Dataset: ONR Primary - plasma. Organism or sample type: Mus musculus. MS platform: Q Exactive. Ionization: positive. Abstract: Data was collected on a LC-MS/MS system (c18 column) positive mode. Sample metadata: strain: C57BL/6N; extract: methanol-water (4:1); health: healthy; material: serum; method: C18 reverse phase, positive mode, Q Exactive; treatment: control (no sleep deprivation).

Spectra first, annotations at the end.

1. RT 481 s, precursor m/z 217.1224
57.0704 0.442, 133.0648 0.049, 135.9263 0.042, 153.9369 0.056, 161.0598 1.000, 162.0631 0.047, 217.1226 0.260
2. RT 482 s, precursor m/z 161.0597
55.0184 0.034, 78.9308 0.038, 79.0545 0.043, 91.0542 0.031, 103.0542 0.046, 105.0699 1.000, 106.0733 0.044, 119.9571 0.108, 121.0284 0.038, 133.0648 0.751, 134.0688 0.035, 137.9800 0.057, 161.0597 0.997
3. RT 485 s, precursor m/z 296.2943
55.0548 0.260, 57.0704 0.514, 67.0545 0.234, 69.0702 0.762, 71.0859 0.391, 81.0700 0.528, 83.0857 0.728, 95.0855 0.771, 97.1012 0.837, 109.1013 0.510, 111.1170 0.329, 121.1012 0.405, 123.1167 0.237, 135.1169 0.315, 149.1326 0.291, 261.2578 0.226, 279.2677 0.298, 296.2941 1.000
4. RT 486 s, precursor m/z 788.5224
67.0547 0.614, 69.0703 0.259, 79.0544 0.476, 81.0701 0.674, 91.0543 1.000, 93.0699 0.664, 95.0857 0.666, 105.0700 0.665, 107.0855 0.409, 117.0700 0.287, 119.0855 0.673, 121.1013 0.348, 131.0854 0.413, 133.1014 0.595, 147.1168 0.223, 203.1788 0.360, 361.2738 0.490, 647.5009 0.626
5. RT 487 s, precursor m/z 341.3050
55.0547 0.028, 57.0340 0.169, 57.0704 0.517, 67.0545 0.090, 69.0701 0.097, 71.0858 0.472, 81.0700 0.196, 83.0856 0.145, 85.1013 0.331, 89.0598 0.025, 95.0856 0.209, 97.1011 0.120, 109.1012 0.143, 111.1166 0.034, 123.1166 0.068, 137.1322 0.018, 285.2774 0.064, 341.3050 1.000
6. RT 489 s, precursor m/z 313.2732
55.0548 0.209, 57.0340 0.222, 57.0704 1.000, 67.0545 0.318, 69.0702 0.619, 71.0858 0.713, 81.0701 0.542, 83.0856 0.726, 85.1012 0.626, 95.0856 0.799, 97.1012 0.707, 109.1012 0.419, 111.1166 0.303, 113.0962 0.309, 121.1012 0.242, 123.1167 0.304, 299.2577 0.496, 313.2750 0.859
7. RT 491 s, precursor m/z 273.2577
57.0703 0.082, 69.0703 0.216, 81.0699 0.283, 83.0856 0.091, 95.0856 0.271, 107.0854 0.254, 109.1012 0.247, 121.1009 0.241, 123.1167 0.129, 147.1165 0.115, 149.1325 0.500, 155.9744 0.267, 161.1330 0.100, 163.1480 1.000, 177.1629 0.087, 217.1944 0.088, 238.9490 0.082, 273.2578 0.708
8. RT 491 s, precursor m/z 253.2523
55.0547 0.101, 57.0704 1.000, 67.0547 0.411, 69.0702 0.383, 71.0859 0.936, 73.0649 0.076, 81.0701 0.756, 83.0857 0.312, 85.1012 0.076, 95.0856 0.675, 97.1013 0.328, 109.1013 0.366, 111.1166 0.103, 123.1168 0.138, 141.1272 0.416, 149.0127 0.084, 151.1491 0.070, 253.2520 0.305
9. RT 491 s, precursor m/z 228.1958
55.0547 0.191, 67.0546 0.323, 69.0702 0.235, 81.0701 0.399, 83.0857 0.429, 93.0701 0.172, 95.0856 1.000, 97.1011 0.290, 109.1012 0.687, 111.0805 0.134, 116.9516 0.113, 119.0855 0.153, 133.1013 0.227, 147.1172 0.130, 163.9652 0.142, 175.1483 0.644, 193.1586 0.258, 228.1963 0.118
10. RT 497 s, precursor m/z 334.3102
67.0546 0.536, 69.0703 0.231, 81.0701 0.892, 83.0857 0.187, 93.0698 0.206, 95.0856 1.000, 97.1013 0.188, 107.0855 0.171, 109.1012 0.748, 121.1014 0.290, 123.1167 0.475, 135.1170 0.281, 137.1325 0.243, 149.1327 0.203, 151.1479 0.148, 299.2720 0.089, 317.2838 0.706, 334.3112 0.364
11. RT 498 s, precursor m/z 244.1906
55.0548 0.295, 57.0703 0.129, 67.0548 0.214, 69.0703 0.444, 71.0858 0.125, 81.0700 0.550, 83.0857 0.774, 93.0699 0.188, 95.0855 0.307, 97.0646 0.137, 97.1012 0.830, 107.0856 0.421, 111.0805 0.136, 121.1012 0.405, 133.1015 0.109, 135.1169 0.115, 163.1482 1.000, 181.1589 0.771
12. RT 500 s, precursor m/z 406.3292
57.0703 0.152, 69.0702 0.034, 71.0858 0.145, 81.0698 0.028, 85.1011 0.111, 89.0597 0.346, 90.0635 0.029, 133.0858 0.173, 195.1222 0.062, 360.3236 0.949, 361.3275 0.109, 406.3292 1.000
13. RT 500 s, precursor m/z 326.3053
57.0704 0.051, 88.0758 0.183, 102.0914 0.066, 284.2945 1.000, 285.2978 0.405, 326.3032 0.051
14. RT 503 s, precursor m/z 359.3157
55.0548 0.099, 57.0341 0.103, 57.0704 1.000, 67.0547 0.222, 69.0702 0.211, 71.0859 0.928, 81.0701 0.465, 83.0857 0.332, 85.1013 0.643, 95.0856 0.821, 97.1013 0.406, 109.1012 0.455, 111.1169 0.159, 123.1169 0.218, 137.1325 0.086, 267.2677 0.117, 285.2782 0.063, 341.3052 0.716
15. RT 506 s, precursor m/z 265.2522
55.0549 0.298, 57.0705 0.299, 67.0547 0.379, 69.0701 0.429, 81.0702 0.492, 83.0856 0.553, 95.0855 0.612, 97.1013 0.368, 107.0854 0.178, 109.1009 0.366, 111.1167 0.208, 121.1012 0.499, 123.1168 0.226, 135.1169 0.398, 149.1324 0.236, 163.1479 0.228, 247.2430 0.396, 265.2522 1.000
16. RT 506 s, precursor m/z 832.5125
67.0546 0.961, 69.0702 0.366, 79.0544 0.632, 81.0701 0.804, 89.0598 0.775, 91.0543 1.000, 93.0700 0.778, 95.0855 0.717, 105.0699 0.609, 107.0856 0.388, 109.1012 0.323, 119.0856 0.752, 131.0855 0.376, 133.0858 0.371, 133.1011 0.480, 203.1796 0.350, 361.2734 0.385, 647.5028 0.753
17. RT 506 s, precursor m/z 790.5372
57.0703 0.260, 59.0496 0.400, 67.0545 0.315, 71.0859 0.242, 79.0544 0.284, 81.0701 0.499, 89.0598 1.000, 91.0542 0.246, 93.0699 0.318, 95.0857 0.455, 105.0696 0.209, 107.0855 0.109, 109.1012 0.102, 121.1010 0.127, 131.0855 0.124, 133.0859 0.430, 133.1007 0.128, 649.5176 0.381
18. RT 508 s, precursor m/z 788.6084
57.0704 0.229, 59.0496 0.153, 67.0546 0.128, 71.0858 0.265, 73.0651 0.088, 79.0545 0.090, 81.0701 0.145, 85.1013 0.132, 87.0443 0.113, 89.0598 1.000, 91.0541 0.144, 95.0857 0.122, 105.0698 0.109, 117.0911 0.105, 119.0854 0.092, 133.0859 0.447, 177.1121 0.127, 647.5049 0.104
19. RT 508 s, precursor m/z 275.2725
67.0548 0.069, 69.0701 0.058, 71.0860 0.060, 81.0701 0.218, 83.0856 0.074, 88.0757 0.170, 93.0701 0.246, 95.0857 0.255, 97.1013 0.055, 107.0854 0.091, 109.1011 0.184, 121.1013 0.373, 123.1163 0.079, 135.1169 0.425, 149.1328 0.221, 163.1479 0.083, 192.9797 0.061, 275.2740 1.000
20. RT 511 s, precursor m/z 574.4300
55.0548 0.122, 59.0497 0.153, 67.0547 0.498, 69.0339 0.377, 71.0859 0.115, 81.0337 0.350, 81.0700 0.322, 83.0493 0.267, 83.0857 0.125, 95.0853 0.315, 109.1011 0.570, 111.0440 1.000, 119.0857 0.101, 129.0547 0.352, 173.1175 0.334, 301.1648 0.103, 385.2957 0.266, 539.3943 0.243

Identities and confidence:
1 (217.1224): Ion formula C14H17O2+; adduct and structure open.
Peak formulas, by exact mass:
- 217.1226 precursor
- 161.0598 C10H9O2+ loss of C4H8
- 133.0648 C9H9O+ loss of C5H8O
- 57.0704 C4H9+
2 (161.0597): Ion formula C10H9O2+; adduct and structure open.
Peak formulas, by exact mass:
- 161.0597 precursor
- 133.0648 C9H9O+ loss of CO
- 105.0699 C8H9+ loss of C2O2
- 103.0542 C8H7+ loss of C2H2O2
- 79.0545 C6H7+ loss of C4H2O2
3 (296.2943): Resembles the [M+H]+ spectrum of FA 22:1 amide (m/z 338.3417); the precursor differs by -C3H6. 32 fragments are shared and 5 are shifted. So [M+H]+ of C19H37NO. Probably C3H6 fewer (shorter chain); the site is not known.
Peak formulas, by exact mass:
- 296.2941 precursor
- 279.2677 C19H35O+ loss of NH3
- 261.2578 C19H33+ loss of H2O + NH3
- 149.1326 C11H17+
- 135.1169 C10H15+
- 123.1167 C9H15+
- 121.1012 C9H13+
- 111.1170 C8H15+
- 109.1013 C8H13+
- 97.1012 C7H13+
- 95.0855 C7H11+
- 83.0857 C6H11+
- 81.0700 C6H9+
- 71.0859 C5H11+
- 69.0702 C5H9+
- 67.0545 C5H7+
- 57.0704 C4H9+
- 55.0548 C4H7+
4 (788.5224): Ion formula C45H75NO8P+; adduct and structure open.
Peak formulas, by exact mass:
- 361.2738 C23H37O3+
- 203.1788 C15H23+
- 147.1168 C11H15+
- 133.1014 C10H13+
- 131.0854 C10H11+
- 121.1013 C9H13+
- 119.0855 C9H11+
- 117.0700 C9H9+
- 107.0855 C8H11+
- 105.0700 C8H9+
- 95.0857 C7H11+
- 93.0699 C7H9+
- 91.0543 C7H7+
- 81.0701 C6H9+
- 79.0544 C6H7+
- 69.0703 C5H9+
- 67.0547 C5H7+
5 (341.3050): Ion formula C21H41O3+; adduct and structure open.
Peak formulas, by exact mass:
- 341.3050 precursor
- 123.1166 C9H15+
- 111.1166 C8H15+
- 109.1012 C8H13+
- 97.1011 C7H13+
- 95.0856 C7H11+
- 85.1013 C6H13+
- 83.0856 C6H11+
- 81.0700 C6H9+
- 71.0858 C5H11+
- 69.0701 C5H9+
- 67.0545 C5H7+
- 57.0704 C4H9+
- 57.0340 C3H5O+
- 55.0547 C4H7+
6 (313.2732): Ion formula C19H37O3+; adduct and structure open.
Peak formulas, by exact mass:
- 313.2750 precursor
- 299.2577 C18H35O3+ loss of CH2
- 123.1167 C9H15+
- 121.1012 C9H13+
- 113.0962 C7H13O+
- 111.1166 C8H15+
- 109.1012 C8H13+
- 97.1012 C7H13+
- 95.0856 C7H11+
- 85.1012 C6H13+
- 83.0856 C6H11+
- 81.0701 C6H9+
- 71.0858 C5H11+
- 69.0702 C5H9+
- 67.0545 C5H7+
- 57.0704 C4H9+
- 57.0340 C3H5O+
- 55.0548 C4H7+
7 (273.2577): Ion formula C20H33+; adduct and structure open.
Peak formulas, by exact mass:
- 273.2578 precursor
- 217.1944 C16H25+ loss of C4H8
- 177.1629 C13H21+ loss of C7H12
- 163.1480 C12H19+
- 161.1330 C12H17+
- 149.1325 C11H17+
- 147.1165 C11H15+
- 123.1167 C9H15+
- 121.1009 C9H13+
- 109.1012 C8H13+
- 107.0854 C8H11+
- 95.0856 C7H11+
- 83.0856 C6H11+
- 81.0699 C6H9+
- 69.0703 C5H9+
- 57.0703 C4H9+
8 (253.2523): Ion formula C17H33O+; adduct and structure open.
Peak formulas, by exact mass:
- 253.2520 precursor
- 151.1491 C11H19+
- 141.1272 C9H17O+
- 123.1168 C9H15+
- 111.1166 C8H15+
- 109.1013 C8H13+
- 97.1013 C7H13+
- 95.0856 C7H11+
- 85.1012 C6H13+
- 83.0857 C6H11+
- 81.0701 C6H9+
- 73.0649 C4H9O+
- 71.0859 C5H11+
- 69.0702 C5H9+
- 67.0547 C5H7+
- 57.0704 C4H9+
- 55.0547 C4H7+
9 (228.1958): Ion formula C13H26NO2+; adduct and structure open.
Peak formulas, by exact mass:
- 228.1963 precursor
- 193.1586 C13H21O+ loss of H2O + NH3
- 175.1483 C13H19+ loss of 2 H2O + NH3
- 147.1172 C11H15+ loss of C2H11NO2
- 133.1013 C10H13+ loss of C3H13NO2
- 119.0855 C9H11+
- 111.0805 C7H11O+
- 109.1012 C8H13+
- 97.1011 C7H13+
- 95.0856 C7H11+
- 93.0701 C7H9+
- 83.0857 C6H11+
- 81.0701 C6H9+
- 69.0702 C5H9+
- 67.0546 C5H7+
- 55.0547 C4H7+
10 (334.3102): Ion formula C22H40NO+; adduct and structure open.
Peak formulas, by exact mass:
- 334.3112 precursor
- 317.2838 C22H37O+ loss of NH3
- 151.1479 C11H19+
- 149.1327 C11H17+
- 137.1325 C10H17+
- 135.1170 C10H15+
- 123.1167 C9H15+
- 121.1014 C9H13+
- 109.1012 C8H13+
- 107.0855 C8H11+
- 97.1013 C7H13+
- 95.0856 C7H11+
- 93.0698 C7H9+
- 83.0857 C6H11+
- 81.0701 C6H9+
- 69.0703 C5H9+
- 67.0546 C5H7+
11 (244.1906): Ion formula C13H26NO3+; adduct and structure open.
Peak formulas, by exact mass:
- 181.1589 C12H21O+ loss of CH5NO2
- 163.1482 C12H19+ loss of CH7NO3
- 135.1169 C10H15+
- 133.1015 C10H13+
- 121.1012 C9H13+
- 111.0805 C7H11O+
- 107.0856 C8H11+
- 97.1012 C7H13+
- 97.0646 C6H9O+
- 95.0855 C7H11+
- 93.0699 C7H9+
- 83.0857 C6H11+
- 81.0700 C6H9+
- 71.0858 C5H11+
- 69.0703 C5H9+
- 67.0548 C5H7+
- 57.0703 C4H9+
- 55.0548 C4H7+
12 (406.3292): Ion formula C23H45NNaO3+; adduct and structure open. Another ion of the same compound would help confirm this.
Peak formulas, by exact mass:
- 406.3292 precursor
- 360.3236 C22H43NNaO+ loss of CH2O2
- 85.1011 C6H13+
- 71.0858 C5H11+
- 57.0703 C4H9+
13 (326.3053): Ion formula C20H40NO2+; adduct and structure open.
Peak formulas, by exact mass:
- 326.3032 precursor
- 284.2945 C18H38NO+ loss of C2H2O
- 102.0914 C5H12NO+
- 88.0758 C4H10NO+
- 57.0704 C4H9+
14 (359.3157): Lipid MG 18:0 (C21H42O4, [M+H]+), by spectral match.
Peak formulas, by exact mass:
- 341.3052 C21H41O3+ loss of H2O
- 285.2782 C18H37O2+ loss of C3H6O2
- 267.2677 C18H35O+ loss of C3H8O3
- 137.1325 C10H17+
- 123.1169 C9H15+
- 111.1169 C8H15+
- 109.1012 C8H13+
- 97.1013 C7H13+
- 95.0856 C7H11+
- 85.1013 C6H13+
- 83.0857 C6H11+
- 81.0701 C6H9+
- 71.0859 C5H11+
- 69.0702 C5H9+
- 67.0547 C5H7+
- 57.0704 C4H9+
- 57.0341 C3H5O+
- 55.0548 C4H7+
15 (265.2522): [M+H-H2O]+ of FA 18:1, C18H34O2; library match, given at the level the spectrum supports.
Peak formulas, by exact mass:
- 265.2522 precursor
- 247.2430 C18H31+ loss of H2O
- 163.1479 C12H19+
- 149.1324 C11H17+
- 135.1169 C10H15+
- 123.1168 C9H15+
- 121.1012 C9H13+
- 111.1167 C8H15+
- 109.1009 C8H13+
- 107.0854 C8H11+
- 97.1013 C7H13+
- 95.0855 C7H11+
- 83.0856 C6H11+
- 81.0702 C6H9+
- 69.0701 C5H9+
- 67.0547 C5H7+
- 57.0705 C4H9+
- 55.0549 C4H7+
16 (832.5125): Lipid: PS 40:8 (C46H74NO10P, [M+H]+).
Peak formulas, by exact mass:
- 361.2734 C23H37O3+
- 203.1796 C15H23+
- 133.1011 C10H13+
- 131.0855 C10H11+
- 119.0856 C9H11+
- 109.1012 C8H13+
- 107.0856 C8H11+
- 105.0699 C8H9+
- 95.0855 C7H11+
- 93.0700 C7H9+
- 91.0543 C7H7+
- 81.0701 C6H9+
- 79.0544 C6H7+
- 69.0702 C5H9+
- 67.0546 C5H7+
17 (790.5372): Level 3: PE 40:7 | C45H76NO8P | [M+H]+.
Peak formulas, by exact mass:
- 133.1007 C10H13+
- 131.0855 C10H11+
- 121.1010 C9H13+
- 109.1012 C8H13+
- 107.0855 C8H11+
- 105.0696 C8H9+
- 95.0857 C7H11+
- 93.0699 C7H9+
- 91.0542 C7H7+
- 81.0701 C6H9+
- 79.0544 C6H7+
- 71.0859 C5H11+
- 67.0545 C5H7+
- 59.0496 C3H7O+
- 57.0703 C4H9+
18 (788.6084): Ion C40H86NO13+, likely [M+NH4]+ of C40H82O13; structure open.
Possible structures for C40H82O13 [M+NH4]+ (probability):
- CCCCCCCCCCCCCCCCOCCOCCOCCOCCOCCOCCOCCOCCOCCOCCOCCOCCO (0.30)
- none of these (0.70)
Peak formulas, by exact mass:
- 177.1121 C8H17O4+
- 133.0859 C6H13O3+
- 119.0854 C9H11+
- 117.0911 C6H13O2+
- 105.0698 C8H9+
- 95.0857 C7H11+
- 91.0541 C7H7+
- 89.0598 C4H9O2+
- 87.0443 C4H7O2+
- 85.1013 C6H13+
- 81.0701 C6H9+
- 79.0545 C6H7+
- 73.0651 C4H9O+
- 71.0858 C5H11+
- 67.0546 C5H7+
- 59.0496 C3H7O+
- 57.0704 C4H9+
19 (275.2725): Ion formula C20H35+; adduct and structure open.
Peak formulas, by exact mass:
- 275.2740 precursor
- 163.1479 C12H19+
- 149.1328 C11H17+
- 135.1169 C10H15+
- 123.1163 C9H15+
- 121.1013 C9H13+
- 109.1011 C8H13+
- 107.0854 C8H11+
- 97.1013 C7H13+
- 95.0857 C7H11+
- 93.0701 C7H9+
- 83.0856 C6H11+
- 81.0701 C6H9+
- 71.0860 C5H11+
- 69.0701 C5H9+
- 67.0548 C5H7+
20 (574.4300): Ion C31H60NO8+, likely [M+NH4]+ of C31H56O8; structure open.
Peak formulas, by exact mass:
- 539.3943 C31H55O7+ loss of H2O + NH3
- 385.2957 C22H41O5+
- 301.1648 C15H25O6+
- 173.1175 C9H17O3+
- 129.0547 C6H9O3+
- 119.0857 C9H11+
- 111.0440 C6H7O2+
- 109.1011 C8H13+
- 95.0853 C7H11+
- 83.0857 C6H11+
- 83.0493 C5H7O+
- 81.0700 C6H9+
- 81.0337 C5H5O+
- 71.0859 C5H11+
- 69.0339 C4H5O+
- 67.0547 C5H7+
- 59.0497 C3H7O+
- 55.0548 C4H7+
